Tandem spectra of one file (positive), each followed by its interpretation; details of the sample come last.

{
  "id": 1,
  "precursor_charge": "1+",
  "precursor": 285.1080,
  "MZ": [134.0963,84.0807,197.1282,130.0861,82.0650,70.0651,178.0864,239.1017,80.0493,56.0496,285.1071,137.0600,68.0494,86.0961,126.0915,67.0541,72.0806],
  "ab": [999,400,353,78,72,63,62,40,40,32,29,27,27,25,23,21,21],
  "assignment": ["C9H12N+","C5H10N+","C10H17N2O2+ (C2O4 lost)","C6H12NO2+","C5H8N+","C4H8N+","C10H12NO2+","C11H15N2O4+ (CH2O2 lost)","","","C12H17N2O6+ precursor","","","","","",""]
}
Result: Level 4: C12H16N2O6 | [M+H]+. Retention time: 208 s.

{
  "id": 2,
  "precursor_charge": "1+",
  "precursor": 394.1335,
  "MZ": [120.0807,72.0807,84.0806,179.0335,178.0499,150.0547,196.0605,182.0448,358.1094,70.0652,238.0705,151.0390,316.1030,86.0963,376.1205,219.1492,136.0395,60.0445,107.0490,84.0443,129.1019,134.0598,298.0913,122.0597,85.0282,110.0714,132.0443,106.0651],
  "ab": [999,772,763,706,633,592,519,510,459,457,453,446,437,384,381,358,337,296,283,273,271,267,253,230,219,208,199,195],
  "assignment": ["C8H10N+","C4H10N+","C5H10N+","C9H7O4+","C9H8NO3+","C8H8NO2+","C9H10NO4+","C8H8NO4+","","C4H8N+","","C8H7O3+","C13H18NO8+ (C2H6O3 lost)","C5H12N+","","","C7H6NO2+","C2H6NO+","C7H7O+","C4H6NO+","","C8H8NO+","C13H16NO7+ (C2H8O4 lost)","C7H8NO+","C4H5O2+","","C8H6NO+","C7H8N+"]
}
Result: Ion C15H24NO11+, likely [M+H]+ of C15H23NO11; structure open. Estimated probability 0.97. Retention time: 208 s.
Chance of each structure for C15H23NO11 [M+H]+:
  CC(=O)NC1C(O)CC(O)(C(=O)O)OC1C(OC(C)=O)C(O)COC(C)=O: 0.32
  CC(=O)NC1C(O)CC(O)(C(=O)O)OC1C(O)C(COC(C)=O)OC(C)=O: 0.13
  CC(=O)NC(C(O)CC(=O)C(=O)O)C(O)C(OC(C)=O)C(O)COC(C)=O: 0.07
  not listed: 0.48

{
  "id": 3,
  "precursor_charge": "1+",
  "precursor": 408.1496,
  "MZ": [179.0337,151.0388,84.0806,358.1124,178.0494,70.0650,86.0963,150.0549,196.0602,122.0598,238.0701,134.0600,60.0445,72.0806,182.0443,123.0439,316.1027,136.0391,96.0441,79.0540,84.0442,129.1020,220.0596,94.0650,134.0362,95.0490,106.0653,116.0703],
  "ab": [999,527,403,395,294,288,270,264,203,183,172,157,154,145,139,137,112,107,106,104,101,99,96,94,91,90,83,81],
  "assignment": ["C9H7O4+","C8H7O3+","C5H10N+","C15H20NO9+ (CH6O2 lost)","C9H8NO3+","C4H8N+","C5H12N+","C8H8NO2+","C9H10NO4+","C7H8NO+","","C8H8NO+","C2H6NO+","C4H10N+","C8H8NO4+","C7H7O2+","C13H18NO8+ (C3H8O3 lost)","C7H6NO2+","C5H6NO+","C6H7+","C4H6NO+","","C11H10NO4+","C6H8N+","","C6H7O+","C7H8N+","C5H10NO2+"]
}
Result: Ion formula C16H26NO11+; adduct and structure open. Estimated probability 0.98. Retention time: 209 s.

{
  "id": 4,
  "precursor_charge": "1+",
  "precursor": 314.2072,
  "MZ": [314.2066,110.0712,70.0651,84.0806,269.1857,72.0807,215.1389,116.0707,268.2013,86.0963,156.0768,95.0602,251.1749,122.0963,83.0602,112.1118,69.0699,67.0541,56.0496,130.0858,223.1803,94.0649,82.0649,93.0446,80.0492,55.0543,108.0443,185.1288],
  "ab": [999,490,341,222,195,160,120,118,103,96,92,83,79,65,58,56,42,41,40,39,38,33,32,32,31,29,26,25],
  "assignment": ["C15H28N3O4+ precursor","C5H8N3+","C4H8N+","C5H10N+","C14H25N2O3+ (CH3NO lost)","C4H10N+","C10H19N2O3+ (C5H9NO lost)","C5H10NO2+","C14H26N3O2+ (CH2O2 lost)","C5H12N+","C6H10N3O2+","C5H7N2+","C14H23N2O2+ (CH5NO2 lost)","C8H12N+","C4H7N2+","C7H14N+","C5H9+","C5H7+","C3H6N+","C6H12NO2+","C13H23N2O+ (C2H5NO3 lost)","C6H8N+","C5H8N+","C5H5N2+","C5H6N+","C4H7+","C6H6NO+","C9H17N2O2+"]
}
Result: Best ion formula, uncertain: C15H28N3O4+. Estimated probability 0.57. Retention time: 209 s.

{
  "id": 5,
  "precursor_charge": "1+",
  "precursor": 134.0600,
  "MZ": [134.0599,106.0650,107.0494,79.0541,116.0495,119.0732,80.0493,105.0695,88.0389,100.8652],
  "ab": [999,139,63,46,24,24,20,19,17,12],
  "assignment": ["C8H8NO+ precursor","C7H8N+ (CO lost)","C7H7O+ (HCN lost)","C6H7+ (C2HNO lost)","C8H6N+ (H2O lost)","","C5H6N+ (C3H2O lost)","","",""]
}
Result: Ion formula C8H8NO+; adduct and structure open. Estimated probability 1.00. Retention time: 210 s.

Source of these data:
Sample origin: Mus musculus
Instrument: Q Exactive
Genotype: wild type
Material: feces
Extract: 70% methanol
Title: BAAT knockout mouse metabolome
